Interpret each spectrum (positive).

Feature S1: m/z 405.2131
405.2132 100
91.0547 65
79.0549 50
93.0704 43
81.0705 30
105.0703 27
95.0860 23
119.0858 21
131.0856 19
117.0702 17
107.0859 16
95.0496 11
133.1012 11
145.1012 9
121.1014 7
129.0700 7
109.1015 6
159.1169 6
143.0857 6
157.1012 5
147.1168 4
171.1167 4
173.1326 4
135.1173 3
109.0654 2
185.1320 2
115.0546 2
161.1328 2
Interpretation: Formula only (level 4): C19H32O9, [M+H]+. Observed at 10.2 min.
Peak formulas, by exact mass: m/z 79.0549 C6H7+ | m/z 81.0705 C6H9+ | m/z 91.0547 C7H7+ | m/z 93.0704 C7H9+ | m/z 95.0496 C6H7O+ | m/z 95.0860 C7H11+ | m/z 105.0703 C8H9+ | m/z 107.0859 C8H11+ | m/z 109.1015 C8H13+ | m/z 117.0702 C9H9+ | m/z 119.0858 C9H11+ | m/z 129.0700 C10H9+ | m/z 131.0856 C10H11+ | m/z 135.1173 C10H15+ | m/z 143.0857 C11H11+ | m/z 147.1168 C11H15+ | m/z 157.1012 C12H13+ | m/z 159.1169 C12H15+ | m/z 171.1167 C13H15+ | m/z 173.1326 C13H17+ | m/z 405.2132 C19H33O9+ precursor

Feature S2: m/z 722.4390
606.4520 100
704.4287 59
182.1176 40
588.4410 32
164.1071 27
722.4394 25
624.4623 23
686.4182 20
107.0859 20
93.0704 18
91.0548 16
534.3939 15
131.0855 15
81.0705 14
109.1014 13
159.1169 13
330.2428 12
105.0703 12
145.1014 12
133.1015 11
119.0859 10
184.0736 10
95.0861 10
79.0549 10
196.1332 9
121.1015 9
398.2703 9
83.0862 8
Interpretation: Ion C39H65NO9P+; neutral C39H64NO9P, RDBE 9; structure open. Observed at 9.6 min.
Peak formulas, by exact mass: m/z 79.0549 C6H7+ | m/z 81.0705 C6H9+ | m/z 83.0862 C6H11+ | m/z 91.0548 C7H7+ | m/z 93.0704 C7H9+ | m/z 95.0861 C7H11+ | m/z 105.0703 C8H9+ | m/z 107.0859 C8H11+ | m/z 109.1014 C8H13+ | m/z 119.0859 C9H11+ | m/z 131.0855 C10H11+ | m/z 159.1169 C12H15+ | m/z 164.1071 C10H14NO+ | m/z 182.1176 C10H16NO2+ | m/z 184.0736 C5H15NO4P+ | m/z 196.1332 C11H18NO2+ | m/z 330.2428 C21H32NO2+ | m/z 398.2703 C25H36NO3+ | m/z 534.3939 C28H57NO6P+ (loss of C11H8O3) | m/z 686.4182 C39H61NO7P+ (loss of 2 H2O) | m/z 704.4287 C39H63NO8P+ (loss of H2O) | m/z 722.4394 C39H65NO9P+ precursor

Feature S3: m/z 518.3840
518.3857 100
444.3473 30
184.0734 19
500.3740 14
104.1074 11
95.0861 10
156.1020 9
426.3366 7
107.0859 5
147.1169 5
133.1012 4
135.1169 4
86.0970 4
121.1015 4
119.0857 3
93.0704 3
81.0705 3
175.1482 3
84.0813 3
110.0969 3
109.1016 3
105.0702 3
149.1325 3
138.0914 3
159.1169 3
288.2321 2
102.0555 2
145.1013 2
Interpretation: The ion is best explained as C31H52NO5+. Observed at 9.9 min.
Peak formulas, by exact mass: m/z 81.0705 C6H9+ | m/z 84.0813 C5H10N+ | m/z 86.0970 C5H12N+ | m/z 93.0704 C7H9+ | m/z 95.0861 C7H11+ | m/z 102.0555 C4H8NO2+ | m/z 104.1074 C5H14NO+ | m/z 105.0702 C8H9+ | m/z 107.0859 C8H11+ | m/z 109.1016 C8H13+ | m/z 110.0969 C7H12N+ | m/z 119.0857 C9H11+ | m/z 135.1169 C10H15+ | m/z 138.0914 C8H12NO+ | m/z 147.1169 C11H15+ | m/z 149.1325 C11H17+ | m/z 156.1020 C8H14NO2+ | m/z 159.1169 C12H15+ | m/z 175.1482 C13H19+ | m/z 184.0734 C9H12O4+• | m/z 288.2321 C19H30NO+ | m/z 444.3473 C28H46NO3+ (loss of C3H6O2) | m/z 500.3740 C31H50NO4+ (loss of H2O) | m/z 518.3857 C31H52NO5+ precursor

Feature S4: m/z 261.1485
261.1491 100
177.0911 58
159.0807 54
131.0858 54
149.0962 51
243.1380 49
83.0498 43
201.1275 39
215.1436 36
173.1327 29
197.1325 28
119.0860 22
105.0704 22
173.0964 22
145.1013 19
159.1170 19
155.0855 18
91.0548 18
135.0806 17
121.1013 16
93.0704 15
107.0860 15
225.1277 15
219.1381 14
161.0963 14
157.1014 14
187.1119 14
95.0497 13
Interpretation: Level 3: related to the [M+H-2H2O]+ ion of Dihydroartemisinin, CC1CCC2C(C)C(O)OC3OC4(C)CCC1C32OO4, with +C (+12.0000 Da). Ion formula C16H21O3+. The link is tentative. Observed at 8.7 min.
Peak formulas, by exact mass: m/z 83.0498 C5H7O+ (loss of C11H14O2) | m/z 91.0548 C7H7+ (loss of C9H14O3) | m/z 93.0704 C7H9+ (loss of C9H12O3) | m/z 95.0497 C6H7O+ (loss of C10H14O2) | m/z 105.0704 C8H9+ (loss of C8H12O3) | m/z 107.0860 C8H11+ (loss of C8H10O3) | m/z 119.0860 C9H11+ (loss of C7H10O3) | m/z 131.0858 C10H11+ (loss of C6H10O3) | m/z 135.0806 C9H11O+ (loss of C7H10O2) | m/z 149.0962 C10H13O+ (loss of C6H8O2) | m/z 155.0855 C12H11+ (loss of C4H10O3) | m/z 157.1014 C12H13+ (loss of C4H8O3) | m/z 159.0807 C11H11O+ (loss of C5H10O2) | m/z 159.1170 C12H15+ (loss of C4H6O3) | m/z 161.0963 C11H13O+ (loss of C5H8O2) | m/z 173.0964 C12H13O+ (loss of C4H8O2) | m/z 173.1327 C13H17+ (loss of C3H4O3) | m/z 187.1119 C13H15O+ (loss of C3H6O2) | m/z 197.1325 C15H17+ (loss of CH2O2 + H2O) | m/z 201.1275 C14H17O+ (loss of C2H4O2) | m/z 215.1436 C15H19O+ (loss of CH2O2) | m/z 225.1277 C16H17O+ (loss of 2 H2O) | m/z 243.1380 C16H19O2+ (loss of H2O) | m/z 261.1491 C16H21O3+ precursor

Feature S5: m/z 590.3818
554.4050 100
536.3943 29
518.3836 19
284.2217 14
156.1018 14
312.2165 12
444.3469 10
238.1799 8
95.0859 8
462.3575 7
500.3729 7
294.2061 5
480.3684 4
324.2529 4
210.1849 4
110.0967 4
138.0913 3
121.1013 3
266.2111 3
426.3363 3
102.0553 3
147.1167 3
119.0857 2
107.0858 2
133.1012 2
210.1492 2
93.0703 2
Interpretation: No annotation. Observed at 8.8 min.

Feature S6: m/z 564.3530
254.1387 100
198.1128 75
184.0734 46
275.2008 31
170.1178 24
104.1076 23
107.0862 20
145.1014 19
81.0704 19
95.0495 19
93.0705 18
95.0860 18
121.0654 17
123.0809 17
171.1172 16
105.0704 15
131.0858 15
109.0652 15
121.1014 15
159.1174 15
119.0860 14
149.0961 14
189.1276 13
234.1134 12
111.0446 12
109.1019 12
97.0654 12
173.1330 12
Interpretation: Level 4: C31H50NO8+. Observed at 9.6 min.
Peak formulas, by exact mass: m/z 81.0704 C6H9+ | m/z 93.0705 C7H9+ | m/z 95.0495 C6H7O+ | m/z 95.0860 C7H11+ | m/z 97.0654 C6H9O+ | m/z 104.1076 C5H14NO+ | m/z 105.0704 C8H9+ | m/z 107.0862 C8H11+ | m/z 109.0652 C7H9O+ | m/z 109.1019 C8H13+ | m/z 111.0446 C6H7O2+ | m/z 119.0860 C9H11+ | m/z 121.0654 C8H9O+ | m/z 123.0809 C8H11O+ | m/z 131.0858 C10H11+ | m/z 149.0961 C10H13O+ | m/z 159.1174 C12H15+ | m/z 170.1178 C9H16NO2+ | m/z 171.1172 C13H15+ | m/z 173.1330 C13H17+ | m/z 184.0734 C9H12O4+• | m/z 189.1276 C13H17O+ | m/z 198.1128 C10H16NO3+ | m/z 234.1134 C13H16NO3+ | m/z 254.1387 C13H20NO4+ | m/z 275.2008 C18H27O2+

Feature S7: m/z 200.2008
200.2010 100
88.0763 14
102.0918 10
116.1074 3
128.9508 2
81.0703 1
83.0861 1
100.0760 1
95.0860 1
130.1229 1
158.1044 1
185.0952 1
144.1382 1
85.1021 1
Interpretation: C12H26NO+; most likely C12H25NO as [M+H]+. No structure assigned. Observed at 10.1 min.
Ranked candidates for C12H25NO [M+H]+: Dodecanamide, CCCCCCCCCCCC(N)=O (0.44) | N,N-Dimethyldecanamide, CCCCCCCCCC(=O)N(C)C (0.05) | other (0.51)
Peak formulas, by exact mass: m/z 81.0703 C6H9+ (loss of C6H17NO) | m/z 83.0861 C6H11+ (loss of C6H15NO) | m/z 85.1021 C6H13+ (loss of C6H13NO) | m/z 88.0763 C4H10NO+ (loss of C8H16) | m/z 95.0860 C7H11+ (loss of C5H15NO) | m/z 100.0760 C5H10NO+ (loss of C7H16) | m/z 102.0918 C5H12NO+ (loss of C7H14) | m/z 116.1074 C6H14NO+ (loss of C6H12) | m/z 130.1229 C7H16NO+ (loss of C5H10) | m/z 144.1382 C8H18NO+ (loss of C4H8) | m/z 200.2010 C12H26NO+ precursor

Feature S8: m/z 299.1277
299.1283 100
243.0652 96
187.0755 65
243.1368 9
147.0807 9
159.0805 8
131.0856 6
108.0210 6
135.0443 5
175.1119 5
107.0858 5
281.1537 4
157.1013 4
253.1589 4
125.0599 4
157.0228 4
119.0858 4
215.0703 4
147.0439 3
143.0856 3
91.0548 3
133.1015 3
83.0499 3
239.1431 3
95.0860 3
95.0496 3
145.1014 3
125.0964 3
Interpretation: The ion is C18H19O4+. Observed at 8.3 min.
Peak formulas, by exact mass: m/z 107.0858 C8H11+ (loss of C10H8O4) | m/z 131.0856 C10H11+ (loss of C8H8O4) | m/z 135.0443 C8H7O2+ (loss of C10H12O2) | m/z 147.0807 C10H11O+ (loss of C8H8O3) | m/z 157.1013 C12H13+ (loss of C6H6O4) | m/z 159.0805 C11H11O+ (loss of C7H8O3) | m/z 175.1119 C12H15O+ (loss of C6H4O3) | m/z 187.0755 C12H11O2+ (loss of C6H8O2) | m/z 243.0652 C14H11O4+ (loss of C4H8) | m/z 299.1283 C18H19O4+ precursor

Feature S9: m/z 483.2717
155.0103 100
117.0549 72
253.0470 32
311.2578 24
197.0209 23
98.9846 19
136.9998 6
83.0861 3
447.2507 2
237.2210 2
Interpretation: Lipid LPG 16:1 (C22H43O9P, [M+H]+); chains and positions are not fixed. Observed at 9.8 min.
Peak formulas, by exact mass: m/z 98.9846 H4O4P+ | m/z 117.0549 C5H9O3+ | m/z 136.9998 C3H6O4P+ | m/z 155.0103 C3H8O5P+ | m/z 197.0209 C5H10O6P+ | m/z 253.0470 C8H14O7P+

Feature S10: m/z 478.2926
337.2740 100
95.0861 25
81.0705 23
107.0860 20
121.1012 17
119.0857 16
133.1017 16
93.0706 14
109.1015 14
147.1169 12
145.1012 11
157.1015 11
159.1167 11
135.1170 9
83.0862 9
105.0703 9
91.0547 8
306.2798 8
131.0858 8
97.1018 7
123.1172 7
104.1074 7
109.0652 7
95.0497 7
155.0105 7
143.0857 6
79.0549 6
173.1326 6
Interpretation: LPE 18:2, C23H44NO7P, [M+H]+; lysophosphatidylethanolamine by its class-specific fragments. Observed at 10.0 min.
Peak formulas, by exact mass: m/z 79.0549 C6H7+ | m/z 81.0705 C6H9+ | m/z 83.0862 C6H11+ | m/z 91.0547 C7H7+ | m/z 93.0706 C7H9+ | m/z 95.0497 C6H7O+ | m/z 95.0861 C7H11+ | m/z 97.1018 C7H13+ | m/z 105.0703 C8H9+ | m/z 107.0860 C8H11+ | m/z 109.0652 C7H9O+ | m/z 109.1015 C8H13+ | m/z 119.0857 C9H11+ | m/z 123.1172 C9H15+ | m/z 131.0858 C10H11+ | m/z 135.1170 C10H15+ | m/z 143.0857 C11H11+ | m/z 147.1169 C11H15+ | m/z 155.0105 C3H8O5P+ | m/z 157.1015 C12H13+ | m/z 159.1167 C12H15+ | m/z 173.1326 C13H17+ | m/z 306.2798 C20H36NO+ (loss of C3H9O6P) | m/z 337.2740 C21H37O3+ (loss of C2H8NO4P)

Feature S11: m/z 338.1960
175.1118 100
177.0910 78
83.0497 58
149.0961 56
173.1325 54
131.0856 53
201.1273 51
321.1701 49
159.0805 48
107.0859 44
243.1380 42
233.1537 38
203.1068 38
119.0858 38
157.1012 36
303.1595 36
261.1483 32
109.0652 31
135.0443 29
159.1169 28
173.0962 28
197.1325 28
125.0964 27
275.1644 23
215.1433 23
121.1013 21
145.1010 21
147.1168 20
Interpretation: The ion is C18H28NO5+. Observed at 8.6 min.
Peak formulas, by exact mass: m/z 83.0497 C5H7O+ | m/z 107.0859 C8H11+ | m/z 109.0652 C7H9O+ | m/z 119.0858 C9H11+ | m/z 125.0964 C8H13O+ | m/z 131.0856 C10H11+ | m/z 135.0443 C8H7O2+ | m/z 147.1168 C11H15+ (loss of C7H13NO5) | m/z 149.0961 C10H13O+ (loss of C8H15NO4) | m/z 157.1012 C12H13+ (loss of C6H15NO5) | m/z 159.0805 C11H11O+ (loss of C7H17NO4) | m/z 159.1169 C12H15+ (loss of C6H13NO5) | m/z 173.0962 C12H13O+ (loss of C6H15NO4) | m/z 173.1325 C13H17+ (loss of C5H11NO5) | m/z 175.1118 C12H15O+ (loss of C6H13NO4) | m/z 177.0910 C11H13O2+ (loss of C7H15NO3) | m/z 197.1325 C15H17+ (loss of C3H11NO5) | m/z 201.1273 C14H17O+ (loss of C4H11NO4) | m/z 203.1068 C13H15O2+ (loss of C5H13NO3) | m/z 215.1433 C15H19O+ (loss of C3H9NO4) | m/z 233.1537 C15H21O2+ (loss of C3H7NO3) | m/z 243.1380 C16H19O2+ (loss of C2H9NO3) | m/z 275.1644 C17H23O3+ (loss of CH5NO2) | m/z 303.1595 C18H23O4+ (loss of H2O + NH3) | m/z 321.1701 C18H25O5+ (loss of NH3)

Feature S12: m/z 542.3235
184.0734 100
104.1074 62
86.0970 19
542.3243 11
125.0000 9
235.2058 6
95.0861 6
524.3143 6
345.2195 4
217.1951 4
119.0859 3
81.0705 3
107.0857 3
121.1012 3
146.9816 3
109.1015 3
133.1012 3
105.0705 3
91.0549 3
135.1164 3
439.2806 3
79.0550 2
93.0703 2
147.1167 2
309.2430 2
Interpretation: C28H49NO7P+; most likely C28H48NO7P as [M+H]+. No structure assigned. Likely class: Glycerophospholipids. Observed at 10.0 min.
Peak formulas, by exact mass: m/z 86.0970 C5H12N+ | m/z 95.0861 C7H11+ | m/z 104.1074 C5H14NO+ | m/z 125.0000 C2H6O4P+ | m/z 184.0734 C5H15NO4P+ | m/z 235.2058 C16H27O+ | m/z 345.2195 C18H34O4P+ (loss of C10H15NO3) | m/z 524.3143 C28H47NO6P+ (loss of H2O) | m/z 542.3243 C28H49NO7P+ precursor

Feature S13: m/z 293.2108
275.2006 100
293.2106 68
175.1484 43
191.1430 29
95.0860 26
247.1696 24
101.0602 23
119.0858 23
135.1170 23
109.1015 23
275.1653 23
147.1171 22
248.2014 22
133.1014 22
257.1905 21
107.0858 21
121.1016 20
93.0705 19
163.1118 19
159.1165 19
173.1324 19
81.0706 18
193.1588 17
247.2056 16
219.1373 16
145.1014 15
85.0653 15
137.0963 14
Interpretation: The ion is C18H29O3+. Observed at 10.0 min.
Peak formulas, by exact mass: m/z 81.0706 C6H9+ | m/z 85.0653 C5H9O+ | m/z 93.0705 C7H9+ | m/z 95.0860 C7H11+ (loss of C11H18O3) | m/z 101.0602 C5H9O2+ (loss of C13H20O) | m/z 107.0858 C8H11+ (loss of C10H18O3) | m/z 109.1015 C8H13+ (loss of C10H16O3) | m/z 119.0858 C9H11+ (loss of C9H18O3) | m/z 135.1170 C10H15+ (loss of C8H14O3) | m/z 137.0963 C9H13O+ (loss of C9H16O2) | m/z 147.1171 C11H15+ (loss of C7H14O3) | m/z 159.1165 C12H15+ (loss of C6H14O3) | m/z 163.1118 C11H15O+ (loss of C7H14O2) | m/z 173.1324 C13H17+ (loss of C5H12O3) | m/z 175.1484 C13H19+ (loss of C5H10O3) | m/z 191.1430 C13H19O+ (loss of C5H10O2) | m/z 193.1588 C13H21O+ (loss of C5H8O2) | m/z 247.1696 C16H23O2+ (loss of C2H6O) | m/z 247.2056 C17H27O+ (loss of CH2O2) | m/z 257.1905 C18H25O+ (loss of 2 H2O) | m/z 275.2006 C18H27O2+ (loss of H2O) | m/z 293.2106 C18H29O3+ precursor

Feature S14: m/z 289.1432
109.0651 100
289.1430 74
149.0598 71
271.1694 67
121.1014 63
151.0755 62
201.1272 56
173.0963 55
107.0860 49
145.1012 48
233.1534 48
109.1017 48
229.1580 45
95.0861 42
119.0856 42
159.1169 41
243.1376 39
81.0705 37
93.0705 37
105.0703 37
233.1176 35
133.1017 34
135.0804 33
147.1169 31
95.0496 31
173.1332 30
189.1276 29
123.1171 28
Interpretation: The ion is C17H21O4+. Observed at 10.2 min.
Peak formulas, by exact mass: m/z 81.0705 C6H9+ | m/z 93.0705 C7H9+ (loss of C10H12O4) | m/z 95.0496 C6H7O+ (loss of C11H14O3) | m/z 95.0861 C7H11+ (loss of C10H10O4) | m/z 105.0703 C8H9+ (loss of C9H12O4) | m/z 107.0860 C8H11+ (loss of C9H10O4) | m/z 109.0651 C7H9O+ (loss of C10H12O3) | m/z 109.1017 C8H13+ (loss of C9H8O4) | m/z 119.0856 C9H11+ (loss of C8H10O4) | m/z 123.1171 C9H15+ (loss of C8H6O4) | m/z 135.0804 C9H11O+ (loss of C8H10O3) | m/z 147.1169 C11H15+ (loss of C6H6O4) | m/z 149.0598 C9H9O2+ (loss of C8H12O2) | m/z 151.0755 C9H11O2+ (loss of C8H10O2) | m/z 159.1169 C12H15+ (loss of C5H6O4) | m/z 173.0963 C12H13O+ (loss of C5H8O3) | m/z 173.1332 C13H17+ (loss of C4H4O4) | m/z 189.1276 C13H17O+ (loss of C4H4O3) | m/z 201.1272 C14H17O+ (loss of C3H4O3) | m/z 233.1176 C14H17O3+ (loss of C3H4O) | m/z 233.1534 C15H21O2+ (loss of C2O2) | m/z 289.1430 C17H21O4+ precursor

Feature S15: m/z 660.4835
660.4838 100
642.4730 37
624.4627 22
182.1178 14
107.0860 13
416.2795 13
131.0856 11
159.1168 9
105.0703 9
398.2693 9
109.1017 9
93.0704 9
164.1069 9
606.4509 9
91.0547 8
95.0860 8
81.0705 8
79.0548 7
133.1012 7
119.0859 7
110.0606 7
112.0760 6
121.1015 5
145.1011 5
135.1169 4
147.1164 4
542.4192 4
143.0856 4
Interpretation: Tentative composition C39H66NO7+. Observed at 9.2 min.
Peak formulas, by exact mass: m/z 79.0548 C6H7+ | m/z 81.0705 C6H9+ | m/z 91.0547 C7H7+ | m/z 93.0704 C7H9+ | m/z 95.0860 C7H11+ | m/z 105.0703 C8H9+ | m/z 107.0860 C8H11+ | m/z 109.1017 C8H13+ | m/z 110.0606 C6H8NO+ | m/z 112.0760 C6H10NO+ | m/z 119.0859 C9H11+ | m/z 131.0856 C10H11+ | m/z 135.1169 C10H15+ | m/z 143.0856 C11H11+ | m/z 147.1164 C11H15+ | m/z 159.1168 C12H15+ | m/z 164.1069 C10H14NO+ | m/z 182.1178 C10H16NO2+ | m/z 398.2693 C25H36NO3+ | m/z 416.2795 C25H38NO4+ | m/z 606.4509 C36H62O7+• | m/z 624.4627 C39H62NO5+ (loss of 2 H2O) | m/z 642.4730 C39H64NO6+ (loss of H2O) | m/z 660.4838 C39H66NO7+ precursor

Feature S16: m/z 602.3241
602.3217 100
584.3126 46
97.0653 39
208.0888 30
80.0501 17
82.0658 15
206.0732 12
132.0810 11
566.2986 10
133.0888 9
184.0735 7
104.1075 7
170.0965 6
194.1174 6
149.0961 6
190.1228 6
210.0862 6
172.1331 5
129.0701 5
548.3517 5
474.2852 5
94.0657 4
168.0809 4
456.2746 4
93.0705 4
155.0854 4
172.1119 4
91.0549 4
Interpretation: Unknown. Observed at 10.1 min.

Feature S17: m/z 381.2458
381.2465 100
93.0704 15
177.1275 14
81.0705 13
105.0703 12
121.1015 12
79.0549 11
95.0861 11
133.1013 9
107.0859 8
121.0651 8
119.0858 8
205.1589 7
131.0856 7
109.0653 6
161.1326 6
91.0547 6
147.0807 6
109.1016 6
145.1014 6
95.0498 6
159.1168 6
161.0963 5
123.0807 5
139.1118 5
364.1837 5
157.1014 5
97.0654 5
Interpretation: Level 4: C22H37O3S+. Observed at 8.2 min.
Peak formulas, by exact mass: m/z 79.0549 C6H7+ | m/z 81.0705 C6H9+ | m/z 91.0547 C7H7+ | m/z 93.0704 C7H9+ | m/z 95.0498 C6H7O+ | m/z 95.0861 C7H11+ | m/z 97.0654 C6H9O+ | m/z 105.0703 C8H9+ | m/z 107.0859 C8H11+ | m/z 109.0653 C7H9O+ | m/z 109.1016 C8H13+ | m/z 119.0858 C9H11+ | m/z 121.0651 C8H9O+ | m/z 123.0807 C8H11O+ | m/z 131.0856 C10H11+ | m/z 139.1118 C9H15O+ | m/z 147.0807 C10H11O+ | m/z 157.1014 C12H13+ | m/z 159.1168 C12H15+ | m/z 161.0963 C11H13O+ | m/z 161.1326 C12H17+ | m/z 177.1275 C12H17O+ | m/z 205.1589 C14H21O+ (loss of C8H16O2S) | m/z 381.2465 C22H37O3S+ precursor

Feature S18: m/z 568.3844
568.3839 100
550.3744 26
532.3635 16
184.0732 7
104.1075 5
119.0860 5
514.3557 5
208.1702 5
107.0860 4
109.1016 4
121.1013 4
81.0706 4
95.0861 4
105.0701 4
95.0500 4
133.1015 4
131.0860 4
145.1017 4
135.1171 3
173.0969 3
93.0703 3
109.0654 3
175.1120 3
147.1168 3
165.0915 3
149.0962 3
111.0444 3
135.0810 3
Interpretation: Tentative composition C31H54NO8+. Observed at 8.2 min.
Peak formulas, by exact mass: m/z 81.0706 C6H9+ | m/z 93.0703 C7H9+ | m/z 95.0500 C6H7O+ | m/z 95.0861 C7H11+ | m/z 104.1075 C5H14NO+ | m/z 105.0701 C8H9+ | m/z 107.0860 C8H11+ | m/z 109.0654 C7H9O+ | m/z 109.1016 C8H13+ | m/z 111.0444 C6H7O2+ | m/z 119.0860 C9H11+ | m/z 131.0860 C10H11+ | m/z 135.0810 C9H11O+ | m/z 135.1171 C10H15+ | m/z 147.1168 C11H15+ | m/z 149.0962 C10H13O+ | m/z 165.0915 C10H13O2+ | m/z 173.0969 C12H13O+ | m/z 175.1120 C12H15O+ | m/z 184.0732 C9H12O4+• | m/z 208.1702 C13H22NO+ | m/z 514.3557 C31H48NO5+ (loss of 3 H2O) | m/z 532.3635 C31H50NO6+ (loss of 2 H2O) | m/z 550.3744 C31H52NO7+ (loss of H2O) | m/z 568.3839 C31H54NO8+ precursor

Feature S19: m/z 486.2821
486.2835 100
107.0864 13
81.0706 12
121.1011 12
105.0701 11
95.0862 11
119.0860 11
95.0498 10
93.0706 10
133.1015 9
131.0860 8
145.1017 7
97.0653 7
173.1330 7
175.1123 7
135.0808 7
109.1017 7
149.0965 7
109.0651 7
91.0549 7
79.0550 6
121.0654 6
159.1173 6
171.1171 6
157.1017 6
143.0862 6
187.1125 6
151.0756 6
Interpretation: The ion is C26H41NNaO6+. Another ion of the same compound would help confirm this. Observed at 9.5 min.
Peak formulas, by exact mass: m/z 79.0550 C6H7+ | m/z 81.0706 C6H9+ | m/z 91.0549 C7H7+ | m/z 93.0706 C7H9+ | m/z 95.0498 C6H7O+ | m/z 95.0862 C7H11+ | m/z 97.0653 C6H9O+ | m/z 105.0701 C8H9+ | m/z 107.0864 C8H11+ | m/z 109.0651 C7H9O+ | m/z 109.1017 C8H13+ | m/z 119.0860 C9H11+ | m/z 121.0654 C8H9O+ | m/z 131.0860 C10H11+ | m/z 135.0808 C9H11O+ | m/z 143.0862 C11H11+ | m/z 149.0965 C10H13O+ | m/z 151.0756 C9H11O2+ | m/z 157.1017 C12H13+ | m/z 159.1173 C12H15+ | m/z 171.1171 C13H15+ | m/z 173.1330 C13H17+ | m/z 175.1123 C12H15O+ | m/z 187.1125 C13H15O+ | m/z 486.2835 C26H41NNaO6+ precursor

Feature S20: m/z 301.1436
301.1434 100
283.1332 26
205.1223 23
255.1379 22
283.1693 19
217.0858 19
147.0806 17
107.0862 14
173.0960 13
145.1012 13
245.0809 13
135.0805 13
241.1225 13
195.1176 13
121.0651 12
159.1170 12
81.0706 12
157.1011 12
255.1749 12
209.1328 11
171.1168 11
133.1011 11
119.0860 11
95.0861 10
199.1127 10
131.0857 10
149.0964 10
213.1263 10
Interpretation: The ion is C18H21O4+. Observed at 8.3 min.
Peak formulas, by exact mass: m/z 81.0706 C6H9+ | m/z 95.0861 C7H11+ | m/z 107.0862 C8H11+ (loss of C10H10O4) | m/z 119.0860 C9H11+ (loss of C9H10O4) | m/z 121.0651 C8H9O+ (loss of C10H12O3) | m/z 131.0857 C10H11+ (loss of C8H10O4) | m/z 135.0805 C9H11O+ (loss of C9H10O3) | m/z 147.0806 C10H11O+ (loss of C8H10O3) | m/z 149.0964 C10H13O+ (loss of C8H8O3) | m/z 157.1011 C12H13+ (loss of C6H8O4) | m/z 159.1170 C12H15+ (loss of C6H6O4) | m/z 171.1168 C13H15+ (loss of C5H6O4) | m/z 173.0960 C12H13O+ (loss of C6H8O3) | m/z 195.1176 C15H15+ (loss of C3H6O4) | m/z 199.1127 C14H15O+ (loss of C4H6O3) | m/z 205.1223 C13H17O2+ (loss of C5H4O2) | m/z 209.1328 C16H17+ (loss of C2H4O4) | m/z 217.0858 C13H13O3+ (loss of C5H8O) | m/z 241.1225 C16H17O2+ (loss of C2H4O2) | m/z 245.0809 C14H13O4+ (loss of C4H8) | m/z 255.1379 C17H19O2+ (loss of CH2O2) | m/z 283.1332 C18H19O3+ (loss of H2O) | m/z 301.1434 C18H21O4+ precursor

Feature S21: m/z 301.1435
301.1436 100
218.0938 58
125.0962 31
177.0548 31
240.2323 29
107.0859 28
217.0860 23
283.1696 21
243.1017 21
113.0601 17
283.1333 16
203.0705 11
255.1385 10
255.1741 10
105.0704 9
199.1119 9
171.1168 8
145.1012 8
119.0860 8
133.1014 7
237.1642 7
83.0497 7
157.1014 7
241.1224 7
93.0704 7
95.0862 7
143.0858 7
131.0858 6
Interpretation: The ion is C18H21O4+. Observed at 9.1 min.
Peak formulas, by exact mass: m/z 83.0497 C5H7O+ | m/z 93.0704 C7H9+ | m/z 95.0862 C7H11+ | m/z 105.0704 C8H9+ (loss of C10H12O4) | m/z 107.0859 C8H11+ (loss of C10H10O4) | m/z 113.0601 C6H9O2+ (loss of C12H12O2) | m/z 119.0860 C9H11+ (loss of C9H10O4) | m/z 125.0962 C8H13O+ (loss of C10H8O3) | m/z 131.0858 C10H11+ (loss of C8H10O4) | m/z 143.0858 C11H11+ (loss of C7H10O4) | m/z 157.1014 C12H13+ (loss of C6H8O4) | m/z 171.1168 C13H15+ (loss of C5H6O4) | m/z 177.0548 C10H9O3+ (loss of C8H12O) | m/z 199.1119 C14H15O+ (loss of C4H6O3) | m/z 203.0705 C12H11O3+ (loss of C6H10O) | m/z 217.0860 C13H13O3+ (loss of C5H8O) | m/z 218.0938 C13H14O3+• | m/z 241.1224 C16H17O2+ (loss of C2H4O2) | m/z 243.1017 C15H15O3+ (loss of C3H6O) | m/z 255.1385 C17H19O2+ (loss of CH2O2) | m/z 283.1333 C18H19O3+ (loss of H2O) | m/z 301.1436 C18H21O4+ precursor

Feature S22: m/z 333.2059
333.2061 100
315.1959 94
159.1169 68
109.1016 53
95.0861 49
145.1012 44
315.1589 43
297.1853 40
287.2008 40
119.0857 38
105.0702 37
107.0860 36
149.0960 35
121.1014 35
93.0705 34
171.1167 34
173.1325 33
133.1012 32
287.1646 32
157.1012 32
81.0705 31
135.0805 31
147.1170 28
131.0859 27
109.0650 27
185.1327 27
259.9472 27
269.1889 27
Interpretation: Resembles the [M+H-H2O]+ spectrum of 12,15-dihydroxy-7-methyl-8-oxabicyclo[11.3.0]hexadeca-2,10-dien-9-one (CC1CCCC=CC2CC(O)CC2C(O)C=CC(=O)O1, m/z 263.1642); the precursor differs by +C4H6O. That gives C20H29O4+. The link is tentative. Observed at 8.8 min.
Peak formulas, by exact mass: m/z 81.0705 C6H9+ | m/z 93.0705 C7H9+ | m/z 95.0861 C7H11+ | m/z 105.0702 C8H9+ | m/z 107.0860 C8H11+ | m/z 109.1016 C8H13+ | m/z 119.0857 C9H11+ | m/z 131.0859 C10H11+ | m/z 135.0805 C9H11O+ (loss of C11H18O3) | m/z 147.1170 C11H15+ (loss of C9H14O4) | m/z 149.0960 C10H13O+ (loss of C10H16O3) | m/z 157.1012 C12H13+ (loss of C8H16O4) | m/z 159.1169 C12H15+ (loss of C8H14O4) | m/z 171.1167 C13H15+ (loss of C7H14O4) | m/z 173.1325 C13H17+ (loss of C7H12O4) | m/z 185.1327 C14H17+ (loss of C6H12O4) | m/z 287.2008 C19H27O2+ (loss of CH2O2) | m/z 297.1853 C20H25O2+ (loss of 2 H2O) | m/z 315.1959 C20H27O3+ (loss of H2O) | m/z 333.2061 C20H29O4+ precursor

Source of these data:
Source given for the study: environmental samples
Acquired on: Q Exactive
Preparation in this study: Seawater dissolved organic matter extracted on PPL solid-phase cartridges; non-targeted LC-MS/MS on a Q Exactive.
Setting: California Current Ecosystem, summer 2019
Extract: PPL solid-phase extraction
Material: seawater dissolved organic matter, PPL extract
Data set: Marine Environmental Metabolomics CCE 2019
